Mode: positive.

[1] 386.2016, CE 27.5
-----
237.1329 37
163.0598 112 [C6H11O5+]
150.0757 41 [C5H12NO4+]
147.0442 29
145.0494 230 [C6H9O4+]
133.0493 446 [C5H9O4+]
127.0389 161 [C6H7O3+]
115.0390 469 [C5H7O3+]
109.0286 56 [C6H5O2+]
99.0441 47 [C5H7O2+]
97.0287 561 [C5H5O2+]
91.0394 37
87.0445 470 [C4H7O2+]
85.0289 1000 [C4H5O2+]
81.0340 62 [C5H5O+]
75.0446 24
73.0290 38
69.0341 770 [C4H5O+]
61.0290 49 [C2H5O2+]
59.0499 63 [C3H7O+]
57.0343 270 [C3H5O+]
55.0185 24
-----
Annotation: C15H32NO10+; most likely C15H28O10 as [M+NH4]+. No structure assigned. Confidence 0.99.

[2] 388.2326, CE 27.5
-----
209.1533 987 [C13H21O2+]
191.1427 1000 [C13H19O+]
173.1320 354 [C13H17+]
165.1272 69 [C11H17O+]
153.0910 126 [C9H13O2+]
149.0961 129 [C10H13O+]
135.1167 72 [C10H15+]
135.0802 197 [C9H11O+]
133.1010 94 [C10H13+]
131.0851 105 [C10H11+]
125.0960 439 [C8H13O+]
123.1168 69 [C9H15+]
123.0804 67 [C8H11O+]
121.1011 172 [C9H13+]
109.0651 128 [C7H9O+]
107.0857 243 [C8H11+]
97.0650 77 [C6H9O+]
95.0858 157 [C7H11+]
85.0288 175 [C4H5O2+]
81.0703 79 [C6H9+]
69.0705 74 [C5H9+]
69.0341 931 [C4H5O+]
-----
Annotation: C19H34NO7+; most likely C19H30O7 as [M+NH4]+. No structure assigned. Confidence 0.99.

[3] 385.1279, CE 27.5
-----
385.1275 1000 [C21H21O7+ (precursor)]
325.1064 66 [C19H17O5+]
323.0912 65 [C19H15O5+]
307.0959 329 [C19H15O4+]
281.0809 65 [C17H13O4+]
279.1015 83 [C18H15O3+]
267.1016 74 [C17H15O3+]
265.0857 100 [C17H13O3+]
264.0765 67
263.0704 77 [C17H11O3+]
253.0853 74 [C16H13O3+]
251.0701 77 [C16H11O3+]
249.0908 79 [C17H13O2+]
235.0752 120 [C16H11O2+]
223.0753 66 [C15H11O2+]
222.0674 64 [C15H10O2+•]
221.0601 69 [C15H9O2+]
219.0803 97 [C16H11O+]
207.0806 81 [C15H11O+]
205.0648 68 [C15H9O+]
195.0801 64 [C14H11O+]
165.0694 84 [C13H9+]
-----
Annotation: C21H21O7+; most likely C21H20O7 as [M+H]+. No structure assigned. Confidence 0.86.
Structure candidates for C21H20O7 [M+H]+, most likely first: COc1cc(-c2c3c(cc4c2OCO4)CC2COC(=O)C2C3)cc(OC)c1O, p=11% | COc1cc2c(c(OC)c1O)-c1cc3c(cc1CC1COC(=O)C1C2)OCO3, p=11% | something else, p=78%

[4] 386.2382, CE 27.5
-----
207.1589 865 [C10H23O4+]
151.0965 218 [C6H15O4+]
145.1221 78 [C8H17O2+]
133.0858 176 [C6H13O3+]
127.0388 33
109.0286 23
107.0704 36
105.0338 80 [C7H5O+]
101.0963 157 [C6H13O+]
99.0442 14
97.0287 86 [C5H5O2+]
92.0880 36
89.0602 1000 [C4H9O2+]
85.0289 290 [C4H5O2+]
83.0860 43 [C6H11+]
81.0341 43 [C5H5O+]
73.0654 29
69.0343 84 [C4H5O+]
61.0292 47 [C2H5O2+]
57.0707 228 [C4H9+]
57.0341 30
55.0550 102 [C4H7+]
-----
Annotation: C16H36NO9+; most likely C16H32O9 as [M+NH4]+. No structure assigned. Likely class: Organooxygen compounds. Confidence 0.99.
Structure candidates for C16H32O9 [M+NH4]+, most likely first: CCCCOCCOCCOCCOC1OC(CO)C(O)C(O)C1O (in silico), p=22% | something else, p=78%

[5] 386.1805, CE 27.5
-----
267.0856 130
249.0752 189
145.0499 13
127.0389 48 [C6H7O3+]
123.0440 97 [C7H7O2+]
109.0286 88 [C6H5O2+]
105.0337 1000 [C7H5O+]
99.0443 21
97.0286 77 [C5H5O2+]
95.0495 49 [C6H7O+]
85.0288 75 [C4H5O2+]
81.0340 152 [C5H5O+]
79.0547 51 [C6H7+]
69.0341 63 [C4H5O+]
57.0342 12
53.0394 38
-----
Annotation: C18H28NO8+; most likely C18H24O8 as [M+NH4]+. No structure assigned. Confidence 0.99.
Structure candidates for C18H24O8 [M+NH4]+, most likely first: CC(=CCO)COC1OC(COC(=O)c2ccccc2)C(O)C(O)C1O (in silico), p=17% | something else, p=83%

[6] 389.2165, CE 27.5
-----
227.1636 498 [C13H23O3+]
209.1533 1000 [C13H21O2+]
191.1426 368 [C13H19O+]
173.1322 369 [C13H17+]
153.0911 323 [C9H13O2+]
149.0959 419 [C10H13O+]
147.1167 518 [C11H15+]
133.1010 829 [C10H13+]
125.0960 351 [C8H13O+]
121.1012 434 [C9H13+]
119.0857 253 [C9H11+]
109.1014 248 [C8H13+]
109.0650 913 [C7H9O+]
107.0857 461 [C8H11+]
105.0702 358 [C8H9+]
105.0337 728 [C7H5O+]
97.0651 411 [C6H9O+]
95.0858 321 [C7H11+]
95.0494 369 [C6H7O+]
85.0289 408 [C4H5O2+]
81.0704 289 [C6H9+]
69.0342 262 [C4H5O+]
-----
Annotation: C19H33O8+; most likely C19H32O8 as [M+H]+. No structure assigned. Confidence 0.93.

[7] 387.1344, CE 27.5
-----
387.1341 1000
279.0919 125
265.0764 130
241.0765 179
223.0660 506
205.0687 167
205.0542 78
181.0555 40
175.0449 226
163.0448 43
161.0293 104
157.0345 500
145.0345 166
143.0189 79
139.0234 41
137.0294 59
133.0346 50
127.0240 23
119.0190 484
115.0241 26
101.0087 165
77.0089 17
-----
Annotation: Not annotated.

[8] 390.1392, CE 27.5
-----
267.0858 125 [C13H15O6+]
249.0753 224 [C13H13O5+]
137.0962 14
133.1013 14
127.0390 69 [C6H7O3+]
123.0441 75 [C7H7O2+]
119.0855 16
109.0287 94 [C6H5O2+]
107.0858 32
105.0702 18
105.0338 1000 [C7H5O+]
99.0444 29
97.0287 86 [C5H5O2+]
95.0858 15
95.0495 53 [C6H7O+]
93.0703 22
85.0290 78 [C4H5O2+]
81.0340 192 [C5H5O+]
79.0547 60 [C6H7+]
71.0498 17
69.0342 74 [C4H5O+]
53.0394 38
-----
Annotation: C16H24NO10+; most likely C16H20O10 as [M+NH4]+. No structure assigned. Confidence 0.99.

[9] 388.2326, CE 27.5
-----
191.1427 886 [C13H19O+]
173.1322 181 [C13H17+]
163.1479 1000 [C12H19+]
149.1323 114 [C11H17+]
147.1166 187 [C11H15+]
145.1010 71 [C11H13+]
135.0802 117 [C9H11O+]
133.1010 640 [C10H13+]
131.0854 147 [C10H11+]
121.1013 321 [C9H13+]
119.0856 178 [C9H11+]
109.0651 174 [C7H9O+]
107.0857 528 [C8H11+]
105.0701 176 [C8H9+]
97.0652 79 [C6H9O+]
95.0858 170 [C7H11+]
93.0702 226 [C7H9+]
91.0546 73 [C7H7+]
81.0704 285 [C6H9+]
79.0547 75 [C6H7+]
71.0498 92 [C4H7O+]
69.0705 162 [C5H9+]
-----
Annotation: C19H34NO7+; most likely C19H30O7 as [M+NH4]+. No structure assigned. Confidence 0.99.
Structure candidates for C19H30O7 [M+NH4]+, most likely first: CC(=O)C=CC1C(C)=CC(OC2OC(CO)C(O)C(O)C2O)CC1(C)C, p=16% | something else, p=84%

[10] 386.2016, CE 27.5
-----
295.1024 28
259.0807 39
237.1334 29
163.0600 122 [C6H11O5+]
150.0760 60 [C5H12NO4+]
145.0493 218 [C6H9O4+]
133.0494 497 [C5H9O4+]
127.0388 129 [C6H7O3+]
115.0391 516 [C5H7O3+]
109.0288 49 [C6H5O2+]
97.0287 590 [C5H5O2+]
92.0900 77
91.0393 46 [C3H7O3+]
87.0445 493 [C4H7O2+]
85.0289 1000 [C4H5O2+]
81.0341 45 [C5H5O+]
75.0446 31
73.0291 44 [C3H5O2+]
69.0341 764 [C4H5O+]
61.0291 47 [C2H5O2+]
59.0499 67 [C3H7O+]
57.0343 314 [C3H5O+]
-----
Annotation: C15H32NO10+; most likely C15H28O10 as [M+NH4]+. No structure assigned. Confidence 0.99.

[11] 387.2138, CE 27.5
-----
387.2099 122
365.9391 88
323.3101 83
287.1611 1000 [C16H24NaO3+]
243.0586 107
241.1563 137 [C15H22NaO+]
227.1396 737
133.1010 139 [C10H13+]
121.1016 137 [C9H13+]
119.0860 144 [C9H11+]
109.0264 160 [C4H6NaO2+]
105.0702 198 [C8H9+]
95.0858 396 [C7H11+]
93.0703 400 [C7H9+]
92.0878 131
91.0540 96 [C7H7+]
83.0109 145 [C2H4NaO2+]
81.0704 388 [C6H9+]
69.0707 100 [C5H9+]
67.0548 120 [C5H7+]
56.0387 84
55.0548 99 [C4H7+]
-----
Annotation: C21H32NaO5+; most likely C21H32O5 as [M+Na]+. No structure assigned. Confidence 0.98.

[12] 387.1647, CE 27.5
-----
267.0857 143 [C13H15O6+]
225.1478 57 [C13H21O3+]
207.1377 227 [C13H19O2+]
189.1273 68 [C13H17O+]
161.1322 54 [C12H17+]
149.0958 62 [C10H13O+]
147.1166 65 [C11H15+]
137.0959 78 [C9H13O+]
137.0595 54 [C8H9O2+]
133.1011 89 [C10H13+]
125.0962 65 [C8H13O+]
123.0441 179 [C7H7O2+]
121.1012 59 [C9H13+]
119.0856 105 [C9H11+]
105.0701 104 [C8H9+]
105.0337 1000 [C7H5O+]
95.0857 62 [C7H11+]
95.0495 70 [C6H7O+]
85.0289 211 [C4H5O2+]
81.0339 99 [C5H5O+]
79.0548 137 [C6H7+]
69.0341 191 [C4H5O+]
-----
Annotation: Best ion formula, uncertain: C18H27O9+. Confidence 0.81.
Structure candidates for C18H26O9 [M+H]+, most likely first: COCOC1C(OC)OC(COC(=O)c2ccccc2)C(O)C1OCOC, p=8% | COCC1(O)C(OC)OC(COC(=O)c2ccccc2)C(O)C1(O)COC, p=5% | something else, p=87%

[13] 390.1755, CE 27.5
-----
211.0964 122 [C11H15O4+]
209.1532 53
193.0857 545 [C11H13O3+]
161.0595 1000 [C10H9O2+]
153.0546 51 [C8H9O3+]
151.0752 37 [C9H11O2+]
143.0603 65
133.1011 47
133.0647 767 [C9H9O+]
119.0495 108 [C8H7O+]
118.0415 53
115.0545 155 [C9H7+]
109.0650 96
105.0702 850 [C8H9+]
103.0545 84 [C8H7+]
97.0287 76
95.0494 43
91.0547 100 [C7H7+]
85.0289 228 [C4H5O2+]
79.0548 75 [C6H7+]
69.0342 63
55.0188 54
-----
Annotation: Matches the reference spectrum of Syringin. Formula C17H24O9, ion [M+NH4]+, structure COc1cc(C=CCO)cc(OC)c1OC1OC(CO)C(O)C(O)C1O. Stereochemistry is not determined. Compound class: Organooxygen compounds.

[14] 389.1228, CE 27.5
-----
267.0855 21
249.0753 165 [C13H13O5+]
145.0282 10
127.0388 33
123.0441 56 [C7H7O2+]
109.0287 85 [C6H5O2+]
105.0337 1000 [C7H5O+]
99.0443 29
97.0286 97 [C5H5O2+]
95.0494 101 [C6H7O+]
92.0901 38
85.0289 63 [C4H5O2+]
81.0340 196 [C5H5O+]
79.0547 69 [C6H7+]
69.0341 66 [C4H5O+]
57.0341 21
53.0394 76 [C4H5+]
-----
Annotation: Composition C20H21O8+; not identified further. Likely class: Benzene and substituted derivatives. Confidence 0.98.

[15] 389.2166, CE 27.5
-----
209.1533 925 [C13H21O2+]
191.1427 678 [C13H19O+]
173.1321 275 [C13H17+]
163.1478 319 [C12H19+]
151.1115 383 [C10H15O+]
149.1323 305 [C11H17+]
149.0959 1000 [C10H13O+]
135.0802 233 [C9H11O+]
133.1010 360 [C10H13+]
131.0853 257 [C10H11+]
123.0805 334 [C8H11O+]
121.1012 600 [C9H13+]
121.0648 257 [C8H9O+]
109.1014 339 [C8H13+]
109.0650 223 [C7H9O+]
107.0857 825 [C8H11+]
105.0702 186 [C8H9+]
99.0806 261 [C6H11O+]
95.0858 395 [C7H11+]
93.0702 476 [C7H9+]
85.0288 177 [C4H5O2+]
81.0703 264 [C6H9+]
-----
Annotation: C19H33O8+; most likely C19H32O8 as [M+H]+. No structure assigned. Likely class: Fatty Acyls. Confidence 0.98.

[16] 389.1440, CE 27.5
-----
227.1636 86 [C13H23O3+]
227.0910 752 [C11H15O5+]
209.1534 165 [C13H21O2+]
209.0806 165 [C11H13O4+]
191.1428 72 [C13H19O+]
181.0492 1000 [C9H9O4+]
173.1321 59 [C13H17+]
171.0647 62 [C8H11O4+]
155.0700 573 [C8H11O3+]
153.0907 73 [C9H13O2+]
147.1166 67 [C11H15+]
140.0466 546 [C7H8O3+•]
133.1010 172 [C10H13+]
123.0440 88 [C7H7O2+]
109.1014 65 [C8H13+]
109.0650 97 [C7H9O+]
105.0701 61 [C8H9+]
97.0651 67 [C6H9O+]
95.0494 212 [C6H7O+]
85.0289 180 [C4H5O2+]
73.0290 348 [C3H5O2+]
69.0341 60 [C4H5O+]
-----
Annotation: C17H25O10+; most likely C17H24O10 as [M+H]+. No structure assigned. Confidence 0.99.
Structure candidates for C17H24O10 [M+H]+, most likely first: COc1cc(C(=O)CCOC2OC(CO)C(O)C(O)C2O)cc(OC)c1O, p=43% | something else, p=57%

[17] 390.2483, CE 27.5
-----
193.1586 102 [C13H21O+]
175.1478 820 [C13H19+]
147.1165 79 [C11H15+]
135.1166 631 [C10H15+]
133.1010 1000 [C10H13+]
124.0393 83
123.1169 63 [C9H15+]
121.1012 64 [C9H13+]
119.0855 789 [C9H11+]
107.0857 501 [C8H11+]
105.0701 738 [C8H9+]
99.0807 99 [C6H11O+]
95.0858 337 [C7H11+]
93.0702 295 [C7H9+]
91.0546 163 [C7H7+]
81.0704 186 [C6H9+]
79.0547 167 [C6H7+]
71.0498 91 [C4H7O+]
69.0705 111 [C5H9+]
67.0549 66 [C5H7+]
57.0706 56 [C4H9+]
55.0551 59 [C4H7+]
-----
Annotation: C19H36NO7+; most likely C19H32O7 as [M+NH4]+. No structure assigned. Likely class: Prenol lipids. Confidence 0.96.

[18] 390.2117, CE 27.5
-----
211.1325 293 [C12H19O3+]
193.1220 380 [C12H17O2+]
175.1115 361 [C12H15O+]
157.1010 105 [C12H13+]
147.1167 173 [C11H15+]
133.1011 1000 [C10H13+]
131.0854 248 [C10H11+]
129.0699 125 [C10H9+]
121.1012 62 [C9H13+]
119.0856 391 [C9H11+]
107.0860 54 [C8H11+]
105.0701 505 [C8H9+]
105.0338 76
95.0858 146
93.0702 322 [C7H9+]
91.0546 439 [C7H7+]
85.0288 137 [C4H5O2+]
81.0704 83 [C6H9+]
79.0547 117 [C6H7+]
71.0498 316 [C4H7O+]
67.0548 71 [C5H7+]
55.0550 60 [C4H7+]
-----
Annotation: Level 3: related to the [M+NH4]+ ion of 12:4+3O fatty acyl hexoside, O=C(O)CC1CCC(=O)C1CC=CCCOC1OC(CO)C(O)C(O)C1O, with -O (-15.9949 Da). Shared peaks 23, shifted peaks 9. Likely C18H28O8, observed as [M+NH4]+. Treat the relationship as a lead only.

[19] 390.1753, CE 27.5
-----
211.0968 100 [C11H15O4+]
210.1570 78
209.1534 90
193.0856 494 [C11H13O3+]
161.0594 1000 [C10H9O2+]
147.1171 63
143.0599 63
133.1010 84
133.0647 748 [C9H9O+]
119.0491 63 [C8H7O+]
115.0544 134 [C9H7+]
109.0651 126 [C7H9O+]
105.0701 799 [C8H9+]
103.0546 68 [C8H7+]
97.0651 55
97.0288 58 [C5H5O2+]
95.0494 84
91.0547 81 [C7H7+]
85.0289 270 [C4H5O2+]
81.0702 53
79.0548 93 [C6H7+]
69.0341 101 [C4H5O+]
-----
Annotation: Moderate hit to Syringin, COc1cc(C=CCO)cc(OC)c1OC1OC(CO)C(O)C(O)C1O; C17H24O9 as [M+NH4]+. The formula is firmer than the structure. Compound class: Organic oxygen compounds / Organooxygen compounds. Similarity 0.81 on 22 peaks.

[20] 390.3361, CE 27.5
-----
163.1478 241 [C12H19+]
161.1323 260 [C12H17+]
159.1163 223 [C12H15+]
149.1325 158 [C11H17+]
147.1165 249 [C11H15+]
145.1008 192 [C11H13+]
135.1167 203 [C10H15+]
133.1010 333 [C10H13+]
121.1012 522 [C9H13+]
119.0855 573 [C9H11+]
109.1014 273 [C8H13+]
107.0858 565 [C8H11+]
105.0701 1000 [C8H9+]
95.0858 590 [C7H11+]
93.0702 913 [C7H9+]
91.0546 350 [C7H7+]
85.0653 316 [C5H9O+]
81.0704 904 [C6H9+]
79.0547 326 [C6H7+]
69.0706 164 [C5H9+]
67.0549 281 [C5H7+]
55.0550 225 [C4H7+]
-----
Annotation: Formula C25H43NO2 ([M+H]+), rings plus double bonds: 5. No structure assigned.

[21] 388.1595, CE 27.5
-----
249.0586 234
231.0493 384 [C9H11O7+]
191.1426 256 [C13H19O+]
145.0494 483 [C6H9O4+]
131.0854 102 [C10H11+]
127.0389 800 [C6H7O3+]
119.0858 97 [C9H11+]
109.0286 185 [C6H5O2+]
106.0371 173
105.0701 199 [C8H9+]
105.0337 618 [C7H5O+]
105.0186 198 [C3H5O4+]
99.0443 296 [C5H7O2+]
97.0287 1000 [C5H5O2+]
87.0445 89 [C4H7O2+]
87.0081 387 [C3H3O3+]
85.0289 709 [C4H5O2+]
81.0340 440 [C5H5O+]
71.0498 167 [C4H7O+]
70.0658 214
69.0341 571 [C4H5O+]
57.0343 100 [C3H5O+]
-----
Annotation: Composition C17H26NO9+; not identified further. Likely class: Organooxygen compounds. Confidence 1.00.

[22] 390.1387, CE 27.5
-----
267.0856 99 [C13H15O6+]
249.0753 166 [C13H13O5+]
209.1538 83 [C13H21O2+]
149.0960 91 [C10H13O+]
133.1011 58 [C10H13+]
127.0390 55 [C6H7O3+]
125.0961 66 [C8H13O+]
123.0442 70 [C7H7O2+]
121.1012 54 [C9H13+]
109.0650 46 [C7H9O+]
109.0286 87 [C6H5O2+]
107.0857 54 [C8H11+]
105.0700 50 [C8H9+]
105.0337 1000 [C7H5O+]
99.0443 46 [C5H7O2+]
97.0287 116 [C5H5O2+]
95.0859 77 [C7H11+]
95.0494 86 [C6H7O+]
85.0289 132 [C4H5O2+]
81.0340 143 [C5H5O+]
79.0546 55 [C6H7+]
69.0342 111 [C4H5O+]
-----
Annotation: C16H24NO10+; most likely C16H20O10 as [M+NH4]+. No structure assigned. Confidence 0.98.

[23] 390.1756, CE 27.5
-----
267.0857 193
249.0752 81
231.0651 12
175.1481 20
133.1008 24
127.0388 50 [C6H7O3+]
123.0440 156 [C7H7O2+]
119.0856 18
109.0286 64 [C6H5O2+]
105.0700 10
105.0337 1000 [C7H5O+]
99.0443 13
97.0287 51 [C5H5O2+]
95.0494 47 [C6H7O+]
85.0288 114 [C4H5O2+]
81.0339 104 [C5H5O+]
79.0547 68 [C6H7+]
69.0341 75 [C4H5O+]
53.0394 24
-----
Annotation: C17H28NO9+; most likely C17H24O9 as [M+NH4]+. No structure assigned. Confidence 0.99.

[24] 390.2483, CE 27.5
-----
175.1479 1000 [C13H19+]
149.0230 13
147.1167 60 [C11H15+]
146.1088 15
135.1168 40 [C10H15+]
133.1010 342 [C10H13+]
131.0856 21
121.1010 14
119.0856 457 [C9H11+]
109.1014 21
107.0858 106 [C8H11+]
105.0701 197 [C8H9+]
95.0858 140 [C7H11+]
93.0701 78 [C7H9+]
91.0546 59 [C7H7+]
83.0859 16
81.0704 161 [C6H9+]
79.0547 23
69.0704 48 [C5H9+]
67.0551 22
57.0705 12
55.0550 34
-----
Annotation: C19H36NO7+; most likely C19H32O7 as [M+NH4]+. No structure assigned. Confidence 0.98.

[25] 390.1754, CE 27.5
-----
267.0856 193
249.0752 113
145.0492 11
127.0390 46 [C6H7O3+]
123.0440 117 [C7H7O2+]
109.0285 66 [C6H5O2+]
105.0337 1000 [C7H5O+]
99.0441 24
97.0286 55 [C5H5O2+]
95.0496 49 [C6H7O+]
85.0289 105 [C4H5O2+]
81.0340 128 [C5H5O+]
79.0547 62 [C6H7+]
71.0497 11
69.0341 67 [C4H5O+]
57.0341 12
53.0394 29
-----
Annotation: C17H28NO9+; most likely C17H24O9 as [M+NH4]+. No structure assigned. Confidence 0.99.

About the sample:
Species named by the depositors: Prunus persica
Mass spectrometer: Q Exactive
Dataset: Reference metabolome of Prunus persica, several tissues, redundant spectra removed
